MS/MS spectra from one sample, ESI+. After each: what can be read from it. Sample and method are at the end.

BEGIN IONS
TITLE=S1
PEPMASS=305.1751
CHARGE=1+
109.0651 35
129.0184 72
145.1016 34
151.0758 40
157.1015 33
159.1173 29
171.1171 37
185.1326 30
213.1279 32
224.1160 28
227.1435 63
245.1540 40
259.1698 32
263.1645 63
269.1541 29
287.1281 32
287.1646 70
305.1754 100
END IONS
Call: Composition C18H25O4+; not identified further. Retention time: 7.4 min.
Peaks: 305.1754 precursor; 287.1646 C18H23O3+; 269.1541 C18H21O2+; 263.1645 C16H23O3+; 259.1698 C17H23O2+; 245.1540 C16H21O2+; 227.1435 C16H19O+; 213.1279 C15H17O+; 185.1326 C14H17+; 171.1171 C13H15+; 159.1173 C12H15+; 157.1015 C12H13+; 151.0758 C9H11O2+; 145.1016 C11H13+; 129.0184 C5H5O4+; 109.0651 C7H9O+

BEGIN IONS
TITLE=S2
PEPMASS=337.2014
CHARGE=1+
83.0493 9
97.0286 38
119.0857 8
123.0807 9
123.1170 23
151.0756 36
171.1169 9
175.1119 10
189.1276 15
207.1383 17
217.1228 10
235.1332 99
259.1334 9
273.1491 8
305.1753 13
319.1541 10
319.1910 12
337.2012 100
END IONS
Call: Composition C19H29O5+; not identified further. Retention time: 7.6 min.
Peaks: 337.2012 precursor; 319.1910 C19H27O4+; 305.1753 C18H25O4+; 273.1491 C17H21O3+; 259.1334 C16H19O3+; 235.1332 C14H19O3+; 217.1228 C14H17O2+; 207.1383 C13H19O2+; 189.1276 C13H17O+; 175.1119 C12H15O+; 171.1169 C13H15+; 151.0756 C9H11O2+; 123.1170 C9H15+; 123.0807 C8H11O+; 119.0857 C9H11+; 97.0286 C5H5O2+; 83.0493 C5H7O+

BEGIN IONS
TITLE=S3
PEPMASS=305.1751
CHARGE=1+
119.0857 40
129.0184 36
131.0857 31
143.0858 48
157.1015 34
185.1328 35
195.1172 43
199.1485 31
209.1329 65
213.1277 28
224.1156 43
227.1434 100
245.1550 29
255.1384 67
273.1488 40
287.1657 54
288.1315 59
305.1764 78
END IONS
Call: Composition C18H25O4+; not identified further. Retention time: 7.6 min.
Peaks: 305.1764 precursor; 273.1488 C17H21O3+; 255.1384 C17H19O2+; 245.1550 C16H21O2+; 227.1434 C16H19O+; 213.1277 C15H17O+; 209.1329 C16H17+; 199.1485 C15H19+; 195.1172 C15H15+; 185.1328 C14H17+; 157.1015 C12H13+; 143.0858 C11H11+; 131.0857 C10H11+; 129.0184 C5H5O4+; 119.0857 C9H11+

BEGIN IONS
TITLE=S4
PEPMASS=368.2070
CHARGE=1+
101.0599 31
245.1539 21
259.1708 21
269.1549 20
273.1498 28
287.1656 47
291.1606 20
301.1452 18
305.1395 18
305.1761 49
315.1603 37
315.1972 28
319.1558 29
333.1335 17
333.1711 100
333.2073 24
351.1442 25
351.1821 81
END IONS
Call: C19H30NO6+; most likely C19H26O6 as [M+NH4]+. No structure assigned. Retention time: 7.4 min.
Peaks: 333.1711 C19H25O5+; 315.1603 C19H23O4+; 305.1761 C18H25O4+; 305.1395 C17H21O5+; 287.1656 C18H23O3+; 273.1498 C17H21O3+; 269.1549 C18H21O2+; 245.1539 C16H21O2+; 101.0599 C5H9O2+

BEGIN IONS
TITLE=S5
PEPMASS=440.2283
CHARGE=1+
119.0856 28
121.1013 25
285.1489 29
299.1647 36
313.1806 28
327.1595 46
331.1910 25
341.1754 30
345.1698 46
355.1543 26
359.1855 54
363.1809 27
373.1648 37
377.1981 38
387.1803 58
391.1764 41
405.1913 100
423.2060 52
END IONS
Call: C22H34NO8+; most likely C22H30O8 as [M+NH4]+. No structure assigned. Retention time: 7.6 min.
Peaks: 405.1913 C22H29O7+; 391.1764 C21H27O7+; 387.1803 C22H27O6+; 373.1648 C21H25O6+; 363.1809 C20H27O6+; 359.1855 C21H27O5+; 355.1543 C21H23O5+; 345.1698 C20H25O5+; 341.1754 C21H25O4+; 331.1910 C20H27O4+; 327.1595 C20H23O4+; 313.1806 C20H25O3+; 299.1647 C19H23O3+; 121.1013 C9H13+; 119.0856 C9H11+

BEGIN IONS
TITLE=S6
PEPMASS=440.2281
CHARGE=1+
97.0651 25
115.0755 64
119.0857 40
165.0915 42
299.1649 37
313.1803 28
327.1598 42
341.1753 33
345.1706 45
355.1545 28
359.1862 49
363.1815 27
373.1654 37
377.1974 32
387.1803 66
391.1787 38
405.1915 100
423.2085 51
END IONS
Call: C22H34NO8+; most likely C22H30O8 as [M+NH4]+. No structure assigned. Retention time: 7.5 min.
Peaks: 405.1915 C22H29O7+; 387.1803 C22H27O6+; 377.1974 C21H29O6+; 373.1654 C21H25O6+; 363.1815 C20H27O6+; 359.1862 C21H27O5+; 355.1545 C21H23O5+; 345.1706 C20H25O5+; 341.1753 C21H25O4+; 327.1598 C20H23O4+; 313.1803 C20H25O3+; 299.1649 C19H23O3+; 165.0915 C10H13O2+; 119.0857 C9H11+; 115.0755 C6H11O2+; 97.0651 C6H9O+

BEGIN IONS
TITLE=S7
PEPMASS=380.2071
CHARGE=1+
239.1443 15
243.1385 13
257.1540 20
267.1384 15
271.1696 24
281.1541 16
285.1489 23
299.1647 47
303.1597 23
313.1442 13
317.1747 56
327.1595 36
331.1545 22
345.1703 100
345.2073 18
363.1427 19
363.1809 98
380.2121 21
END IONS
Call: C20H30NO6+; most likely C20H26O6 as [M+NH4]+. No structure assigned. Retention time: 7.8 min.
Peaks: 363.1809 C20H27O6+; 345.1703 C20H25O5+; 331.1545 C19H23O5+; 327.1595 C20H23O4+; 317.1747 C19H25O4+; 313.1442 C19H21O4+; 303.1597 C18H23O4+; 299.1647 C19H23O3+; 285.1489 C18H21O3+; 281.1541 C19H21O2+; 271.1696 C18H23O2+; 267.1384 C18H19O2+; 257.1540 C17H21O2+; 243.1385 C16H19O2+; 239.1443 C17H19O+

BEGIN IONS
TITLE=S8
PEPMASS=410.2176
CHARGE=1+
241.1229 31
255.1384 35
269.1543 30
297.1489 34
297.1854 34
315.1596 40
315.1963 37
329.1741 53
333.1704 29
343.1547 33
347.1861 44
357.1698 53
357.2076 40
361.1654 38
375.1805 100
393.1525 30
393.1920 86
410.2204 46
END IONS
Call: C21H32NO7+; most likely C21H28O7 as [M+NH4]+. No structure assigned. Retention time: 7.7 min.
Peaks: 410.2204 precursor; 393.1920 C21H29O7+; 375.1805 C21H27O6+; 361.1654 C20H25O6+; 357.1698 C21H25O5+; 347.1861 C20H27O5+; 343.1547 C20H23O5+; 333.1704 C19H25O5+; 315.1963 C20H27O3+; 315.1596 C19H23O4+; 297.1854 C20H25O2+; 297.1489 C19H21O3+; 269.1543 C18H21O2+

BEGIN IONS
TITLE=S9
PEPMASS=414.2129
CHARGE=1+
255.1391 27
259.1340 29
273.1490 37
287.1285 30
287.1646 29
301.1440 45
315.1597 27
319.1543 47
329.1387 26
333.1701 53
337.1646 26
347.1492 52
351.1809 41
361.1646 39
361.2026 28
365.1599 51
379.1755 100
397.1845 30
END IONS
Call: C20H32NO8+; most likely C20H28O8 as [M+NH4]+. No structure assigned. Retention time: 7.6 min.
Peaks: 379.1755 C20H27O7+; 365.1599 C19H25O7+; 361.1646 C20H25O6+; 351.1809 C19H27O6+; 347.1492 C19H23O6+; 337.1646 C18H25O6+; 333.1701 C19H25O5+; 329.1387 C19H21O5+; 319.1543 C18H23O5+; 315.1597 C19H23O4+; 301.1440 C18H21O4+; 287.1646 C18H23O3+; 287.1285 C17H19O4+; 273.1490 C17H21O3+; 255.1391 C17H19O2+

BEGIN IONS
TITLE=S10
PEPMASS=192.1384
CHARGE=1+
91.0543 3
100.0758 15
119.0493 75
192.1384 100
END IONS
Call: DEET, CCN(CC)C(=O)c1cccc(C)c1; C12H17NO, [M+H]+. No standard was run. Likely class: Benzene and substituted derivatives. Retention time: 7.5 min.
Chance of each structure for C12H17NO [M+H]+: DEET, CCN(CC)C(=O)c1cccc(C)c1: 94%; not listed: 6%
Peaks: 192.1384 precursor; 119.0493 C8H7O+ (*C(=O)c1cccc(C)c1); 100.0758 C5H10NO+ (*C(=O)N(CC)CC)

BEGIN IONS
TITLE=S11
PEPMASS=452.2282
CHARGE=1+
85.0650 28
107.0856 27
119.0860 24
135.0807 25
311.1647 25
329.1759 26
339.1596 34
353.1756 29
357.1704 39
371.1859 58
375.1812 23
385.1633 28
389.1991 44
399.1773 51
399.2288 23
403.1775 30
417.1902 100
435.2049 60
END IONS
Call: C23H34NO8+; most likely C23H30O8 as [M+NH4]+. No structure assigned. Retention time: 7.4 min.
Peaks: 417.1902 C23H29O7+; 375.1812 C21H27O6+; 371.1859 C22H27O5+; 357.1704 C21H25O5+; 353.1756 C22H25O4+; 339.1596 C21H23O4+; 329.1759 C20H25O4+; 311.1647 C20H23O3+; 135.0807 C9H11O+; 119.0860 C9H11+; 107.0856 C8H11+; 85.0650 C5H9O+

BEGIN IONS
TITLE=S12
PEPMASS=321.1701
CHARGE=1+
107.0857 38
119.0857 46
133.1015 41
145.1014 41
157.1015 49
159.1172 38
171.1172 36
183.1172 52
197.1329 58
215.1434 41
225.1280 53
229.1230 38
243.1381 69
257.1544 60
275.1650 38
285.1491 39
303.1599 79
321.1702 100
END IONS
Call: Composition C18H25O5+; not identified further. Retention time: 7.7 min.
Peaks: 321.1702 precursor; 303.1599 C18H23O4+; 285.1491 C18H21O3+; 275.1650 C17H23O3+; 257.1544 C17H21O2+; 243.1381 C16H19O2+; 229.1230 C15H17O2+; 225.1280 C16H17O+; 215.1434 C15H19O+; 197.1329 C15H17+; 183.1172 C14H15+; 171.1172 C13H15+; 159.1172 C12H15+; 157.1015 C12H13+; 145.1014 C11H13+; 133.1015 C10H13+; 119.0857 C9H11+; 107.0857 C8H11+

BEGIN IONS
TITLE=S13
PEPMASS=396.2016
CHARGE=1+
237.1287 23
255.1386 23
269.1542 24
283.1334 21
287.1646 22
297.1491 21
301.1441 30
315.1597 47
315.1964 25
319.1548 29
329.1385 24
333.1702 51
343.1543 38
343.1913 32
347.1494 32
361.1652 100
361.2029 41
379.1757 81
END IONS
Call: C20H30NO7+; most likely C20H26O7 as [M+NH4]+. No structure assigned. Retention time: 7.4 min.
Peaks: 379.1757 C20H27O7+; 361.1652 C20H25O6+; 347.1494 C19H23O6+; 343.1543 C20H23O5+; 333.1702 C19H25O5+; 329.1385 C19H21O5+; 319.1548 C18H23O5+; 315.1597 C19H23O4+; 301.1441 C18H21O4+; 297.1491 C19H21O3+; 287.1646 C18H23O3+; 283.1334 C18H19O3+; 269.1542 C18H21O2+; 255.1386 C17H19O2+; 237.1287 C17H17O+

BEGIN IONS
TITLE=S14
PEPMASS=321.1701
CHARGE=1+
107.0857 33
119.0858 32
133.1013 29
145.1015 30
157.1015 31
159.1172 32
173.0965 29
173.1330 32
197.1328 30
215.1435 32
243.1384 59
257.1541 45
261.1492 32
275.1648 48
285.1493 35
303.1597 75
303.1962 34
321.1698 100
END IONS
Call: Composition C18H25O5+; not identified further. Retention time: 7.6 min.
Peaks: 321.1698 precursor; 303.1597 C18H23O4+; 285.1493 C18H21O3+; 275.1648 C17H23O3+; 261.1492 C16H21O3+; 257.1541 C17H21O2+; 243.1384 C16H19O2+; 215.1435 C15H19O+; 197.1328 C15H17+; 173.1330 C13H17+; 173.0965 C12H13O+; 159.1172 C12H15+; 157.1015 C12H13+; 145.1015 C11H13+; 133.1013 C10H13+; 119.0858 C9H11+; 107.0857 C8H11+

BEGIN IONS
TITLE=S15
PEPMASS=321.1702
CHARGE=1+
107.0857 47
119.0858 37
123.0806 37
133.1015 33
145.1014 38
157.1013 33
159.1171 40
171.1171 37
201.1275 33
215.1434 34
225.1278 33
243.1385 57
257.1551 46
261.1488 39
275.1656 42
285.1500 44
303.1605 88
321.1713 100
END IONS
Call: Composition C18H25O5+; not identified further. Retention time: 7.5 min.
Peaks: 321.1713 precursor; 303.1605 C18H23O4+; 285.1500 C18H21O3+; 261.1488 C16H21O3+; 243.1385 C16H19O2+; 225.1278 C16H17O+; 215.1434 C15H19O+; 201.1275 C14H17O+; 171.1171 C13H15+; 159.1171 C12H15+; 157.1013 C12H13+; 145.1014 C11H13+; 133.1015 C10H13+; 123.0806 C8H11O+; 119.0858 C9H11+; 107.0857 C8H11+

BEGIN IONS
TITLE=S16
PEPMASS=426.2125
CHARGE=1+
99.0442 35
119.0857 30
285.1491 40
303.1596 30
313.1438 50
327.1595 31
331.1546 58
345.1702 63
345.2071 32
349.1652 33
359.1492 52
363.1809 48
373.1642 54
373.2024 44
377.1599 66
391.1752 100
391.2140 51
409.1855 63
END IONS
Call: C21H32NO8+; most likely C21H28O8 as [M+NH4]+. No structure assigned. Retention time: 7.6 min.
Peaks: 409.1855 C21H29O8+; 391.1752 C21H27O7+; 377.1599 C20H25O7+; 373.1642 C21H25O6+; 363.1809 C20H27O6+; 359.1492 C20H23O6+; 349.1652 C19H25O6+; 345.1702 C20H25O5+; 331.1546 C19H23O5+; 327.1595 C20H23O4+; 313.1438 C19H21O4+; 303.1596 C18H23O4+; 285.1491 C18H21O3+; 119.0857 C9H11+; 99.0442 C5H7O2+

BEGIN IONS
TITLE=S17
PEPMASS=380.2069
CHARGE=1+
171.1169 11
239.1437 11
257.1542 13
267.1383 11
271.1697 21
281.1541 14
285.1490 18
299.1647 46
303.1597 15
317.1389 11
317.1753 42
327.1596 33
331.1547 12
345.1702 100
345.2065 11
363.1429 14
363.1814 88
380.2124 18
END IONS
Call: C20H30NO6+; most likely C20H26O6 as [M+NH4]+. No structure assigned. Retention time: 7.5 min.
Peaks: 363.1814 C20H27O6+; 345.1702 C20H25O5+; 331.1547 C19H23O5+; 327.1596 C20H23O4+; 317.1753 C19H25O4+; 317.1389 C18H21O5+; 303.1597 C18H23O4+; 299.1647 C19H23O3+; 285.1490 C18H21O3+; 281.1541 C19H21O2+; 271.1697 C18H23O2+; 267.1383 C18H19O2+; 257.1542 C17H21O2+; 239.1437 C17H19O+; 171.1169 C13H15+

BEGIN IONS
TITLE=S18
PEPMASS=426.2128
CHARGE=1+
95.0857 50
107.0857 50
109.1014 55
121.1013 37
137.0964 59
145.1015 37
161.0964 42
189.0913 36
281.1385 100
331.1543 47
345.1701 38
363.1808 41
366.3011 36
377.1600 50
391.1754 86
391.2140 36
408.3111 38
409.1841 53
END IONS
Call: Composition C21H32NO8+; not identified further. Retention time: 7.7 min.
Peaks: 391.1754 C21H27O7+; 377.1600 C20H25O7+; 363.1808 C20H27O6+; 345.1701 C20H25O5+; 331.1543 C19H23O5+; 281.1385 C15H21O5+; 189.0913 C12H13O2+; 161.0964 C11H13O+; 145.1015 C11H13+; 137.0964 C9H13O+; 121.1013 C9H13+; 109.1014 C8H13+; 107.0857 C8H11+; 95.0857 C7H11+

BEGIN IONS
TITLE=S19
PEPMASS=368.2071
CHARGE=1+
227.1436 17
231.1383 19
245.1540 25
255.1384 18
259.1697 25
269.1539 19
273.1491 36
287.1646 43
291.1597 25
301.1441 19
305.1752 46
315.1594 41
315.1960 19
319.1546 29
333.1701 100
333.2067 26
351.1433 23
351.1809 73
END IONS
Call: C19H30NO6+; most likely C19H26O6 as [M+NH4]+. No structure assigned. Retention time: 7.5 min.
Peaks: 351.1809 C19H27O6+; 333.1701 C19H25O5+; 319.1546 C18H23O5+; 315.1594 C19H23O4+; 305.1752 C18H25O4+; 301.1441 C18H21O4+; 291.1597 C17H23O4+; 287.1646 C18H23O3+; 273.1491 C17H21O3+; 269.1539 C18H21O2+; 259.1697 C17H23O2+; 255.1384 C17H19O2+; 245.1540 C16H21O2+; 231.1383 C15H19O2+; 227.1436 C16H19O+

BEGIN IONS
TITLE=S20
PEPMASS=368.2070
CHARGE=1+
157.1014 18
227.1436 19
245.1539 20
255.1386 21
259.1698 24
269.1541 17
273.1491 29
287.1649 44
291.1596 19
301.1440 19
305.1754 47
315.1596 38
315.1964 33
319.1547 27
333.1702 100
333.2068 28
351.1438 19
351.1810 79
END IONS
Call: C19H30NO6+; most likely C19H26O6 as [M+NH4]+. No structure assigned. Retention time: 7.7 min.
Peaks: 351.1810 C19H27O6+; 333.1702 C19H25O5+; 319.1547 C18H23O5+; 315.1596 C19H23O4+; 305.1754 C18H25O4+; 301.1440 C18H21O4+; 291.1596 C17H23O4+; 287.1649 C18H23O3+; 273.1491 C17H21O3+; 269.1541 C18H21O2+; 259.1698 C17H23O2+; 255.1386 C17H19O2+; 245.1539 C16H21O2+; 227.1436 C16H19O+; 157.1014 C12H13+

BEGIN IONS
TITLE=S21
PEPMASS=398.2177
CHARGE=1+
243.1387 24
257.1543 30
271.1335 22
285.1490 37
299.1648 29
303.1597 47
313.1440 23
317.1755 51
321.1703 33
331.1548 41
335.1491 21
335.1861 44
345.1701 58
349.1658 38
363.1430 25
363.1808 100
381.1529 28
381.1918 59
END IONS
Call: C20H32NO7+; most likely C20H28O7 as [M+NH4]+. No structure assigned. Retention time: 7.7 min.
Peaks: 381.1918 C20H29O7+; 363.1808 C20H27O6+; 349.1658 C19H25O6+; 345.1701 C20H25O5+; 335.1861 C19H27O5+; 335.1491 C18H23O6+; 331.1548 C19H23O5+; 321.1703 C18H25O5+; 317.1755 C19H25O4+; 313.1440 C19H21O4+; 303.1597 C18H23O4+; 299.1648 C19H23O3+; 285.1490 C18H21O3+; 271.1335 C17H19O3+; 257.1543 C17H21O2+

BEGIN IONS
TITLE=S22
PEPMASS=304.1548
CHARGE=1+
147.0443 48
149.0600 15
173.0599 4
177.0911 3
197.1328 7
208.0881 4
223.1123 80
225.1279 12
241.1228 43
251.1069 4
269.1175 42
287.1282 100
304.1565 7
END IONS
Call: C17H22NO4+; most likely C17H18O4 as [M+NH4]+. No structure assigned. Retention time: 7.6 min.
Peaks: 304.1565 precursor; 287.1282 C17H19O4+; 269.1175 C17H17O3+; 241.1228 C16H17O2+; 225.1279 C16H17O+; 223.1123 C16H15O+; 197.1328 C15H17+; 149.0600 C9H9O2+; 147.0443 C9H7O2+

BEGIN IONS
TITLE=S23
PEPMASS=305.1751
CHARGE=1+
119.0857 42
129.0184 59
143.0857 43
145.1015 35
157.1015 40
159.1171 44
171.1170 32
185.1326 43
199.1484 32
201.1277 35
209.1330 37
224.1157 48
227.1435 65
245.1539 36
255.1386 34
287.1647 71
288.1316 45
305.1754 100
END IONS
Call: Composition C18H25O4+; not identified further. Retention time: 7.5 min.
Peaks: 305.1754 precursor; 287.1647 C18H23O3+; 255.1386 C17H19O2+; 245.1539 C16H21O2+; 227.1435 C16H19O+; 209.1330 C16H17+; 201.1277 C14H17O+; 199.1484 C15H19+; 185.1326 C14H17+; 171.1170 C13H15+; 159.1171 C12H15+; 157.1015 C12H13+; 145.1015 C11H13+; 143.0857 C11H11+; 129.0184 C5H5O4+; 119.0857 C9H11+

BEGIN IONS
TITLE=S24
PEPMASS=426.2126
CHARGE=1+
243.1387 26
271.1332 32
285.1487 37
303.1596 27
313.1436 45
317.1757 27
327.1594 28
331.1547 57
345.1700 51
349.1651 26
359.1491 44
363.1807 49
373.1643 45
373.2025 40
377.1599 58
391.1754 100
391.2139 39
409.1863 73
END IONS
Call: C21H32NO8+; most likely C21H28O8 as [M+NH4]+. No structure assigned. Retention time: 7.5 min.
Peaks: 409.1863 C21H29O8+; 391.1754 C21H27O7+; 377.1599 C20H25O7+; 373.1643 C21H25O6+; 363.1807 C20H27O6+; 359.1491 C20H23O6+; 349.1651 C19H25O6+; 345.1700 C20H25O5+; 331.1547 C19H23O5+; 327.1594 C20H23O4+; 317.1757 C19H25O4+; 313.1436 C19H21O4+; 303.1596 C18H23O4+; 285.1487 C18H21O3+; 243.1387 C16H19O2+

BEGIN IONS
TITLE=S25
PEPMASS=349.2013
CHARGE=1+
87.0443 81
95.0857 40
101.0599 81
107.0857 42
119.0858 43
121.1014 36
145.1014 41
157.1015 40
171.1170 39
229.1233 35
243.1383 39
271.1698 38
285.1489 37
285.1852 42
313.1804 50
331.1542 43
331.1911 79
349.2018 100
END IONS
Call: Composition C20H29O5+; not identified further. Retention time: 7.7 min.
Peaks: 349.2018 precursor; 331.1911 C20H27O4+; 313.1804 C20H25O3+; 285.1852 C19H25O2+; 285.1489 C18H21O3+; 271.1698 C18H23O2+; 243.1383 C16H19O2+; 229.1233 C15H17O2+; 171.1170 C13H15+; 157.1015 C12H13+; 145.1014 C11H13+; 121.1014 C9H13+; 119.0858 C9H11+; 107.0857 C8H11+; 101.0599 C5H9O2+; 95.0857 C7H11+; 87.0443 C4H7O2+

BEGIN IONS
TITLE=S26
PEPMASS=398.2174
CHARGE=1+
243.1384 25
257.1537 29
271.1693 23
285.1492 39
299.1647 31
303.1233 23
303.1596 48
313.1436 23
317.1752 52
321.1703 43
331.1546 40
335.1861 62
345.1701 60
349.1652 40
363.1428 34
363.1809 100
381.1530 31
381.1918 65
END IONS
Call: C20H32NO7+; most likely C20H28O7 as [M+NH4]+. No structure assigned. Retention time: 7.5 min.
Peaks: 381.1918 C20H29O7+; 363.1809 C20H27O6+; 349.1652 C19H25O6+; 345.1701 C20H25O5+; 335.1861 C19H27O5+; 331.1546 C19H23O5+; 321.1703 C18H25O5+; 317.1752 C19H25O4+; 313.1436 C19H21O4+; 303.1596 C18H23O4+; 303.1233 C17H19O5+; 299.1647 C19H23O3+; 285.1492 C18H21O3+; 271.1693 C18H23O2+; 257.1537 C17H21O2+

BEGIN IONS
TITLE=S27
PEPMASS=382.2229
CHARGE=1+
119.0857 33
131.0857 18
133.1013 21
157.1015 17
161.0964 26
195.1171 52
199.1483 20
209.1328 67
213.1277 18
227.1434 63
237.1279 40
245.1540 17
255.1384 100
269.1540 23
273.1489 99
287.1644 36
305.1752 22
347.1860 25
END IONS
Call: C20H32NO6+; most likely C20H28O6 as [M+NH4]+. No structure assigned. Retention time: 7.6 min.
Peaks: 347.1860 C20H27O5+; 305.1752 C18H25O4+; 287.1644 C18H23O3+; 273.1489 C17H21O3+; 269.1540 C18H21O2+; 255.1384 C17H19O2+; 245.1540 C16H21O2+; 237.1279 C17H17O+; 209.1328 C16H17+; 199.1483 C15H19+; 195.1171 C15H15+; 161.0964 C11H13O+; 157.1015 C12H13+; 133.1013 C10H13+; 131.0857 C10H11+; 119.0857 C9H11+

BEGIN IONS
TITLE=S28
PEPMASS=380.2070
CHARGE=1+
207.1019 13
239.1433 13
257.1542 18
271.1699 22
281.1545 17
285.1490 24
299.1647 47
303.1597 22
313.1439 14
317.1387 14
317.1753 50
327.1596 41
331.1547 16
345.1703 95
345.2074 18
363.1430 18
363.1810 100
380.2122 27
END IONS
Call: C20H30NO6+; most likely C20H26O6 as [M+NH4]+. No structure assigned. Retention time: 7.7 min.
Peaks: 363.1810 C20H27O6+; 345.1703 C20H25O5+; 331.1547 C19H23O5+; 327.1596 C20H23O4+; 317.1753 C19H25O4+; 317.1387 C18H21O5+; 313.1439 C19H21O4+; 303.1597 C18H23O4+; 299.1647 C19H23O3+; 285.1490 C18H21O3+; 281.1545 C19H21O2+; 271.1699 C18H23O2+; 257.1542 C17H21O2+; 239.1433 C17H19O+; 207.1019 C12H15O3+

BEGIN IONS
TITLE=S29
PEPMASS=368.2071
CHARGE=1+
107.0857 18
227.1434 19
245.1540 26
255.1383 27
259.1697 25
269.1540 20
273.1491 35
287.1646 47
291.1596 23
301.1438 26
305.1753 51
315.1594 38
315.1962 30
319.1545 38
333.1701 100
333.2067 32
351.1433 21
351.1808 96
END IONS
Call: C19H30NO6+; most likely C19H26O6 as [M+NH4]+. No structure assigned. Retention time: 7.8 min.
Peaks: 351.1808 C19H27O6+; 333.1701 C19H25O5+; 319.1545 C18H23O5+; 315.1594 C19H23O4+; 305.1753 C18H25O4+; 301.1438 C18H21O4+; 291.1596 C17H23O4+; 287.1646 C18H23O3+; 273.1491 C17H21O3+; 269.1540 C18H21O2+; 259.1697 C17H23O2+; 255.1383 C17H19O2+; 245.1540 C16H21O2+; 227.1434 C16H19O+; 107.0857 C8H11+

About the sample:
Source given for the study: environmental samples
MS platform: Q Exactive
Preparation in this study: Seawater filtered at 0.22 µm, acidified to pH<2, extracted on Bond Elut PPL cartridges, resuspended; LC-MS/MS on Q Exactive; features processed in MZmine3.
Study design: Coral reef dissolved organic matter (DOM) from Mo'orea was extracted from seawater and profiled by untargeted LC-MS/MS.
Method: Q Exactive LC-MS/MS, PPL extract
Setting: coral reef, Mo'orea
Material: seawater DOM (PPL extract)
Data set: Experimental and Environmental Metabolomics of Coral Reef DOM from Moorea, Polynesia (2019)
